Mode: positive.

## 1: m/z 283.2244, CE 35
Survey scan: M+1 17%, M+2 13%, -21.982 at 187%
55.055	6	C4H7+
57.070	7	C4H9+
67.055	4	C5H7+
69.070	9	C5H9+
79.054	3	C6H7+
81.070	5	C6H9+
83.086	7	C6H11+
85.101	3	C6H13+ (loss of C9H19NaO3)
93.070	4	C7H9+ (loss of C8H23NaO3)
95.086	6	C7H11+ (loss of C8H21NaO3)
97.065	3	C6H9O+ (loss of C9H23NaO2)
97.101	3	C7H13+ (loss of C8H19NaO3)
107.086	4	C8H11+ (loss of C7H21NaO3)
121.102	4	C9H13+ (loss of C6H19NaO3)
139.113	3	C9H15O+ (loss of C6H17NaO2)
149.981	3
150.001	3
283.226	100	precursor
C15H32NaO3+; most likely C15H32O3 as [M+Na]+. No structure assigned. Class: Organooxygen compounds. This ion alone may not settle the call. Estimated probability 0.90. Eluted at 11.4 min.

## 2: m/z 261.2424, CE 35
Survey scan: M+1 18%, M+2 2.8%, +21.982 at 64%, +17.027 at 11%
55.055	4
57.070	37	C4H9+
59.050	100	C3H7O+
69.070	5	C5H9+ (loss of C10H24O3)
71.086	27	C5H11+ (loss of C10H22O3)
81.070	3
83.086	6	C6H11+ (loss of C9H22O3)
85.102	21	C6H13+ (loss of C9H20O3)
93.070	3
95.086	4	C7H11+ (loss of C8H22O3)
103.076	35	C5H11O2+ (loss of C10H22O)
107.086	4
119.086	5
121.102	6	C9H13+ (loss of C6H20O3)
123.117	3
133.102	4
135.117	3
243.212	3
C15H33O3+; most likely C15H32O3 as [M+H]+. No structure assigned. Class: Organooxygen compounds. Estimated probability 0.94. Eluted at 11.4 min.
Ranked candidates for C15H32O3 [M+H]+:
- 45% 1-[2-(2-methoxyethoxy)ethoxy]decane, CCCCCCCCCCOCCOCCOC
- 55% not listed

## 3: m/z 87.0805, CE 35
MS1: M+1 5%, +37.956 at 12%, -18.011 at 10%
53.039	6	C4H5+ (loss of CH6O)
55.055	100	C4H7+ (loss of CH4O)
57.070	4	C4H9+ (loss of CH2O)
59.050	4	C3H7O+ (loss of C2H4)
62.020	4
69.070	12	C5H9+ (loss of H2O)
87.081	58	precursor
C5H11O+; most likely C5H10O as [M+H]+. No structure assigned. Estimated probability 1.00. Eluted at 11.4 min.
Ranked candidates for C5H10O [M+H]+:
- 6% Pentanal, CCCCC=O
- 5% 2-Pentanone, CCCC(C)=O
- 5% Isovaleraldehyde, CC(C)CC=O
- 84% not listed

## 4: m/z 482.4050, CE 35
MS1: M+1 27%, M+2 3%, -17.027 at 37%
57.070	5	C4H9+
58.065	4
70.920	4
78.893	4
87.045	4	C4H7O2+
89.060	75
98.033	4
104.108	4
133.087	50
137.890	4
177.113	12
247.084	4
254.158	4
283.176	100	C12H27O7+ (loss of C13H29N)
302.859	5
341.305	7
395.386	5
473.146	5
C25H56NO7+; most likely C25H52O7 as [M+NH4]+. No structure assigned. Class: Organooxygen compounds. Estimated probability 0.90. Eluted at 11.4 min.
Ranked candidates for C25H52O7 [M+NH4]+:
- 28% CCCCCCCCCCCCCOCCOCCOCCOCCOCCOCCO
- 6% CCCCCCCCCCCC(C)OCCOCCOCCOCCOCCOCCO (in silico)
- 66% not listed

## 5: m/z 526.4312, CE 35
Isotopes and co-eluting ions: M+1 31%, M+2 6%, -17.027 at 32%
64.065	5
89.060	99
133.087	62
177.113	16
219.218	5
322.974	5
327.203	100	C14H31O8+ (loss of C13H29N)
478.283	5
526.434	7	precursor
C27H60NO8+; most likely C27H56O8 as [M+NH4]+. No structure assigned. Estimated probability 0.97. Eluted at 11.4 min.
Ranked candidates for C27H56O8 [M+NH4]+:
- 19% CCCCCCCCCCCCCOCCOCCOCCOCCOCCOCCOCCO
- 10% CCCCCCCCCCCC(C)OCCOCCOCCOCCOCCOCCOCCO (in silico)
- 71% not listed

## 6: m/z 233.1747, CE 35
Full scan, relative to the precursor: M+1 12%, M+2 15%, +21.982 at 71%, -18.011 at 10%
57.034	100	C3H5O+ (loss of C9H20O3)
59.050	38	C3H7O+ (loss of C9H18O3)
64.910	3
69.070	3
72.045	4
73.029	4
73.065	3
79.055	3
81.070	7	C6H9+ (loss of C6H16O4)
141.067	3
151.112	3
187.072	4
202.137	3
214.925	3
The ion is C12H25O4+. Estimated probability 0.99. Eluted at 11.5 min.

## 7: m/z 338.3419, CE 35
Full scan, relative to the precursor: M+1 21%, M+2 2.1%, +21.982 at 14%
55.055	27	C4H7+
57.070	30	C4H9+
67.055	19	C5H7+
69.070	71	C5H9+
71.086	25	C5H11+
81.070	36	C6H9+
83.086	62	C6H11+
93.071	17	C7H9+
95.086	35	C7H11+
97.102	47	C7H13+
107.086	16	C8H11+
109.102	21	C8H13+
111.117	20	C8H15+
121.102	19	C9H13+
135.118	20	C10H15+
303.306	32	C22H39+ (loss of H2O + NH3)
321.317	41	C22H41O+ (loss of NH3)
338.343	100	precursor
The ion is C22H44NO+. Class: Fatty Acyls. Estimated probability 1.00. Eluted at 11.5 min.

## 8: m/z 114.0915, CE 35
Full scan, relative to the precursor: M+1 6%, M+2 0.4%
55.018	2	C3H3O+ (loss of C3H9N)
55.055	6	C4H7+ (loss of C2H5NO)
58.964	1
61.897	1
67.055	2	C5H7+ (loss of CH5NO)
68.050	2	C4H6N+ (loss of C2H6O)
69.070	12	C5H9+ (loss of CH3NO)
70.066	1	C4H8N+ (loss of C2H4O)
72.081	1	C4H10N+ (loss of C2H2O)
79.055	13	C6H7+ (loss of H2O + NH3)
81.058	1
86.097	2	C5H12N+ (loss of CO)
95.050	1
96.081	8	C6H10N+ (loss of H2O)
97.066	3	C6H9O+ (loss of NH3)
114.092	100	precursor
The ion is C6H12NO+. Estimated probability 1.00. Eluted at 11.5 min.

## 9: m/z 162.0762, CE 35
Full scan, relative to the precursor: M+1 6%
70.066	11	C4H8N+ (loss of C2H4O4)
73.029	100	C3H5O2+ (loss of C3H7NO2)
116.071	21	C5H10NO2+ (loss of CH2O2)
162.077	4	precursor
The ion is C6H12NO4+. Estimated probability 0.99. Eluted at 11.5 min.

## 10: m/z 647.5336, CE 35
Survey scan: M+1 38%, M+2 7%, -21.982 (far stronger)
122.850	1
129.923	2
137.069	48	C5H10N2NaO+
162.149	1
165.130	1
175.009	1
373.283	5	C21H38N2NaO2+
374.268	2	C21H37NNaO3+
391.294	4	C21H40N2NaO3+
533.457	10	C32H62NaO4+ (loss of C5H10N2O)
629.527	2	C37H70N2NaO4+ (loss of H2O)
630.510	2	C37H69NNaO5+ (loss of NH3)
647.536	100	precursor
C37H72N2NaO5+; most likely C37H72N2O5 as [M+Na]+. No structure assigned. Class: Carboxylic acids and derivatives. Estimated probability 0.92. Eluted at 11.5 min.
Ranked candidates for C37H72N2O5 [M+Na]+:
- 30% Ornithine-containing lipid, CC(C)CCCCCCCCCCCC(=O)OC(CCCCCCCCCCCC(C)C)CC(=O)NC(CCCN)C(=O)O
- 4% NAOrn 15:0/17:0, CCCCCCCCCCCCCCC(=O)OC(CCCCCCCC)CCCCCCCC(=O)NC(CCCN)C(=O)O
- 66% not listed

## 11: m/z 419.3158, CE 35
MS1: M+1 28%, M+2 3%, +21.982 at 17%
57.070	30	C4H9+
71.086	65	C5H11+
85.102	36	C6H13+
95.086	2
121.029	3
149.024	100	C8H5O3+
155.011	2
167.035	5	C8H7O4+
Formula only (level 4): C26H42O4, [M+H]+. Eluted at 11.5 min.

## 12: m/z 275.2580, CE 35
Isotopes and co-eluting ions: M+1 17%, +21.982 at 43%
57.034	2
57.070	40	C4H9+
59.050	100	C3H7O+
69.070	4	C5H9+
71.086	46	C5H11+
83.086	2
85.102	32	C6H13+ (loss of C10H22O3)
117.092	5	C6H13O2+ (loss of C10H22O)
C16H35O3+; most likely C16H34O3 as [M+H]+. No structure assigned. Estimated probability 0.99. Eluted at 11.5 min.
Ranked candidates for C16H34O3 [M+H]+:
- 11% 1-(1-decoxypropan-2-yloxy)propan-2-ol, CCCCCCCCCCOCC(C)OCC(C)O
- 8% CC(C)CCCC(C)CCOCC(C)OCC(C)O (in silico)
- 81% not listed

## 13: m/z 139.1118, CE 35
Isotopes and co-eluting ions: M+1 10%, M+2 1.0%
55.055	4
59.050	3
67.055	3	C5H7+ (loss of C4H8O)
69.034	100	C4H5O+ (loss of C5H10)
69.070	6
79.055	7	C6H7+ (loss of C3H8O)
81.070	4	C6H9+ (loss of C3H6O)
82.074	3
83.050	10	C5H7O+ (loss of C4H8)
91.055	5	C7H7+ (loss of C2H8O)
93.070	6	C7H9+ (loss of C2H6O)
95.050	6	C6H7O+ (loss of C3H8)
95.086	3	C7H11+ (loss of C2H4O)
97.065	11	C6H9O+ (loss of C3H6)
105.070	3	C8H9+ (loss of CH6O)
111.024	3
121.102	7	C9H13+ (loss of H2O)
139.112	90	precursor
Level 2: Isophorone | C9H14O | [M+H]+ | CC1=CC(=O)CC(C)(C)C1. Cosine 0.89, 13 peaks. Eluted at 11.5 min.

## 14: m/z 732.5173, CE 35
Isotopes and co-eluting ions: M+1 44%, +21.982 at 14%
55.055	4
67.055	6	C5H7+
69.070	10	C5H9+
81.070	12	C6H9+
83.086	8	C6H11+
95.086	14	C7H11+
97.102	5	C7H13+
107.086	3
109.102	8	C8H13+
121.102	5	C9H13+
135.117	4	C10H15+
149.133	4
265.254	6	C18H33O+
339.292	5	C21H39O3+
353.271	7	C21H37O4+
381.302	100	C23H41O4+
573.489	5	C37H65O4+ (loss of C2H10NO5P)
591.501	47	C37H67O5+ (loss of C2H8NO4P)
The ion is C39H75NO9P+. Class: Glycerophospholipids. Estimated probability 0.92. Eluted at 11.5 min.

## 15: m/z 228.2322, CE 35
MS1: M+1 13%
55.054	16	C4H7+ (loss of C10H23NO)
57.070	8	C4H9+ (loss of C10H21NO)
67.055	11	C5H7+ (loss of C9H23NO)
69.070	17	C5H9+ (loss of C9H21NO)
70.065	12	C4H8N+ (loss of C10H22O)
81.070	9	C6H9+ (loss of C8H21NO)
83.086	10	C6H11+ (loss of C8H19NO)
84.081	16	C5H10N+ (loss of C9H20O)
84.960	5
91.974	4
95.086	7	C7H11+ (loss of C7H19NO)
97.102	6	C7H13+ (loss of C7H17NO)
109.102	7	C8H13+ (loss of C6H17NO)
143.071	5
174.977	5
228.233	100	precursor
C14H30NO+; most likely C14H29NO as [M+H]+. No structure assigned. Estimated probability 0.83. Eluted at 11.5 min.

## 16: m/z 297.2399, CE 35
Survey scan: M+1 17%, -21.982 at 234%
52.892	1
57.070	1	C4H9+
67.055	2	C5H7+
69.070	2	C5H9+
70.939	1
83.086	1	C6H11+
93.070	1	C7H9+
107.086	1	C8H11+ (loss of C8H23NaO3)
268.876	1
297.241	100	precursor
C16H34NaO3+; most likely C16H34O3 as [M+Na]+. No structure assigned. This ion alone may not settle the call. Estimated probability 0.92. Eluted at 11.5 min.

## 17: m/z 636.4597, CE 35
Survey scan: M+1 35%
57.070	10	C4H9+
67.055	4
69.070	3
71.086	8	C5H11+
81.070	7	C6H9+
83.086	6	C6H11+
85.102	5	C6H13+
95.086	10	C7H11+
97.102	3
109.101	5	C8H13+
123.117	4
495.443	100	C31H59O4+ (loss of C2H8NO4P)
phosphatidylethanolamine; PE 28:0; C33H66NO8P; [M+H]+. Only the total of carbons and double bonds is known. Eluted at 11.5 min.

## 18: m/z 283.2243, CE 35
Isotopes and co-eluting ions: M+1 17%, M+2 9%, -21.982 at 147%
55.054	3	C4H7+
57.070	5	C4H9+
69.070	8	C5H9+
81.070	5	C6H9+
83.086	7	C6H11+
84.960	2
93.070	3	C7H9+ (loss of C8H23NaO3)
95.078	2
95.086	5	C7H11+ (loss of C8H21NaO3)
95.992	2
97.065	3	C6H9O+ (loss of C9H23NaO2)
97.102	3	C7H13+ (loss of C8H19NaO3)
107.086	3	C8H11+ (loss of C7H21NaO3)
126.992	3
141.894	2
149.984	2
223.172	3
283.226	100	precursor
C15H32NaO3+; most likely C15H32O3 as [M+Na]+. No structure assigned. This ion alone may not settle the call. Estimated probability 0.90. Eluted at 11.5 min.

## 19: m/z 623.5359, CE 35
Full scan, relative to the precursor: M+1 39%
69.070	3
70.066	59	C4H8N+
81.070	3
83.086	3
95.086	3
97.077	3
115.087	100	C5H11N2O+
116.071	13	C5H10NO2+
133.098	3
237.222	5	C16H29O+
333.292	7	C21H37N2O+
351.302	28	C21H39N2O2+
352.286	7	C21H38NO3+
369.313	19	C21H41N2O3+
377.318	7	C23H41N2O2+
395.329	4	C23H43N2O3+
605.528	9	C37H69N2O4+ (loss of H2O)
623.539	79	precursor
C37H71N2O5+; most likely C37H70N2O5 as [M+H]+. No structure assigned. Class: Carboxylic acids and derivatives. Estimated probability 0.95. Eluted at 11.5 min.
Ranked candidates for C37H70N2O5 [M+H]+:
- 12% CCCCCCC=CCCCCCCCC(=O)OC(CCCCCCCCCCCCC)CC(=O)NC(CCCN)C(=O)O (in silico)
- 10% CCCCCCC=CCCCCCCCC(=O)OC(CCCCCCCC)CCCCCCC(=O)NC(CCCN)C(=O)O
- 3% CCCCCCC=CCCCCCCCC(=O)OC(CCCCCCC)CCCCCCCC(=O)NC(CCCN)C(=O)O (in silico)
- 75% not listed

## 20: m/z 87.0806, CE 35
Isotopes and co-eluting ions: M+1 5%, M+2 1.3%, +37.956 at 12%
53.039	6	C4H5+ (loss of CH6O)
55.055	100	C4H7+ (loss of CH4O)
69.070	13	C5H9+ (loss of H2O)
87.081	54	precursor
C5H11O+; most likely C5H10O as [M+H]+. No structure assigned. Class: Organooxygen compounds. Estimated probability 1.00. Eluted at 11.5 min.
Ranked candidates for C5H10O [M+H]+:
- 6% Pentanal, CCCCC=O
- 5% 2-Pentanone, CCCC(C)=O
- 5% Isovaleraldehyde, CC(C)CC=O
- 84% not listed

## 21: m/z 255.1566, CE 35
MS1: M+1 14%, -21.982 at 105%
55.054	3	C4H7+
57.070	3	C4H9+ (loss of C8H15NaO4)
67.054	2	C5H7+ (loss of C7H17NaO4)
69.070	3	C5H9+ (loss of C7H15NaO4)
81.070	4	C6H9+ (loss of C6H15NaO4)
83.086	3	C6H11+ (loss of C6H13NaO4)
84.960	4
93.070	2	C7H9+ (loss of C5H15NaO4)
95.086	3	C7H11+ (loss of C5H13NaO4)
97.102	2	C7H13+ (loss of C5H11NaO4)
107.086	2	C8H11+ (loss of C4H13NaO4)
109.102	2	C8H13+ (loss of C4H11NaO4)
121.102	2	C9H13+ (loss of C3H11NaO4)
130.160	4
192.134	2
195.139	2	C12H19O2+ (loss of H5NaO2)
213.111	4	C9H18NaO4+ (loss of C3H6)
255.158	100	precursor
The ion is C12H24NaO4+. This ion alone may not settle the call. Estimated probability 0.95. Eluted at 11.5 min.

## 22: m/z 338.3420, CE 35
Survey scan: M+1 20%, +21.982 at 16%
55.055	29	C4H7+
57.070	40	C4H9+
67.055	16	C5H7+
69.070	71	C5H9+
71.086	28	C5H11+
81.070	34	C6H9+
83.086	60	C6H11+
93.071	18	C7H9+
95.086	34	C7H11+
97.102	50	C7H13+
109.102	22	C8H13+
111.117	21	C8H15+
114.092	25	C6H12NO+
135.117	19	C10H15+
149.133	19	C11H17+ (loss of C11H27NO)
303.306	30	C22H39+ (loss of H2O + NH3)
321.317	41	C22H41O+ (loss of NH3)
338.343	100	precursor
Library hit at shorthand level: FA 22:1 amide | C22H43NO | [M+H]+. Eluted at 11.6 min.

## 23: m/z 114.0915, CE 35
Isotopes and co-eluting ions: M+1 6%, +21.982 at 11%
53.039	1	C4H5+ (loss of C2H7NO)
55.018	2	C3H3O+ (loss of C3H9N)
55.055	5	C4H7+ (loss of C2H5NO)
59.981	1
67.055	3	C5H7+ (loss of CH5NO)
68.050	2	C4H6N+ (loss of C2H6O)
69.070	11	C5H9+ (loss of CH3NO)
69.878	1
70.065	1	C4H8N+ (loss of C2H4O)
71.050	1	C4H7O+ (loss of C2H5N)
72.081	2	C4H10N+ (loss of C2H2O)
77.039	1
79.055	12	C6H7+ (loss of H2O + NH3)
95.050	2
96.081	8	C6H10N+ (loss of H2O)
97.065	3	C6H9O+ (loss of NH3)
114.092	100	precursor
The ion is C6H12NO+. Estimated probability 1.00. Eluted at 11.6 min.

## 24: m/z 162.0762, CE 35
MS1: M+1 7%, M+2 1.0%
70.066	11	C4H8N+ (loss of C2H4O4)
73.029	100	C3H5O2+ (loss of C3H7NO2)
116.071	23	C5H10NO2+ (loss of CH2O2)
162.077	4	precursor
The ion is C6H12NO4+. Estimated probability 0.99. Eluted at 11.6 min.

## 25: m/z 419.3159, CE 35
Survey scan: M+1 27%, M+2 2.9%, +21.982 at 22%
57.070	28	C4H9+
71.086	62	C5H11+
85.102	35	C6H13+
149.024	100	C8H5O3+
167.035	5	C8H7O4+
330.062	2
Formula only (level 4): C26H42O4, [M+H]+. Eluted at 11.6 min.

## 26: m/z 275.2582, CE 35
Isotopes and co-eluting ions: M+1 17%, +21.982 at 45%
57.070	24	C4H9+
59.050	100	C3H7O+
69.070	8	C5H9+
71.086	66	C5H11+
83.086	4	C6H11+ (loss of C10H24O3)
84.960	2
85.102	54	C6H13+ (loss of C10H22O3)
109.102	3
117.092	7	C6H13O2+ (loss of C10H22O)
C16H35O3+; most likely C16H34O3 as [M+H]+. No structure assigned. Estimated probability 0.99. Eluted at 11.6 min.
Ranked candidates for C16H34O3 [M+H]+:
- 11% 1-(1-decoxypropan-2-yloxy)propan-2-ol, CCCCCCCCCCOCC(C)OCC(C)O
- 8% CC(C)CCCC(C)CCOCC(C)OCC(C)O (in silico)
- 81% not listed

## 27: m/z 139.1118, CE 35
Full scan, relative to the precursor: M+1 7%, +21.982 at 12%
55.055	3	C4H7+ (loss of C5H8O)
57.070	4
59.049	4
67.055	3
69.034	100	C4H5O+ (loss of C5H10)
69.070	4
79.055	5	C6H7+ (loss of C3H8O)
81.070	4	C6H9+ (loss of C3H6O)
83.050	13	C5H7O+ (loss of C4H8)
91.055	4	C7H7+ (loss of C2H8O)
93.070	5	C7H9+ (loss of C2H6O)
95.050	5
95.086	3	C7H11+ (loss of C2H4O)
97.065	11	C6H9O+ (loss of C3H6)
105.070	4	C8H9+ (loss of CH6O)
111.024	2
121.102	7	C9H13+ (loss of H2O)
139.112	78	precursor
[M+H]+, C9H14O, CC1=CC(=O)CC(C)(C)C1, Isophorone [level 2]. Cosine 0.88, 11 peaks. Eluted at 11.6 min.

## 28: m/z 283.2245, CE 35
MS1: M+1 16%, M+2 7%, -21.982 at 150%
55.054	3	C4H7+
57.070	7	C4H9+
64.961	2
67.055	2	C5H7+
69.070	7	C5H9+
80.948	2
81.070	5	C6H9+
83.086	3	C6H11+
95.086	3	C7H11+ (loss of C8H21NaO3)
97.102	2	C7H13+ (loss of C8H19NaO3)
109.102	2	C8H13+ (loss of C7H19NaO3)
202.834	2
216.793	2
283.226	100	precursor
C15H32NaO3+; most likely C15H32O3 as [M+Na]+. No structure assigned. Class: Organooxygen compounds. This ion alone may not settle the call. Estimated probability 0.90. Eluted at 11.6 min.

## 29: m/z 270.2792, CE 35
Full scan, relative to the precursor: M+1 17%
55.054	11	C4H7+
57.070	12	C4H9+
69.070	12	C5H9+
70.065	13	C4H8N+
83.086	11	C6H11+ (loss of C11H25NO)
84.081	14	C5H10N+ (loss of C12H26O)
84.960	8
146.076	4
205.829	4
270.280	100	precursor
The ion is C17H36NO+. Estimated probability 0.91. Eluted at 11.6 min.

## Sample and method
Organism: Vibrio cholerae
Mass spectrometer: Thermo Fusion Orbitrap
Material: bacterial cells
Genotype: wild type
Method: rp pos
Strain: N16961 background
This injection: sample source: Bacterial origin
Data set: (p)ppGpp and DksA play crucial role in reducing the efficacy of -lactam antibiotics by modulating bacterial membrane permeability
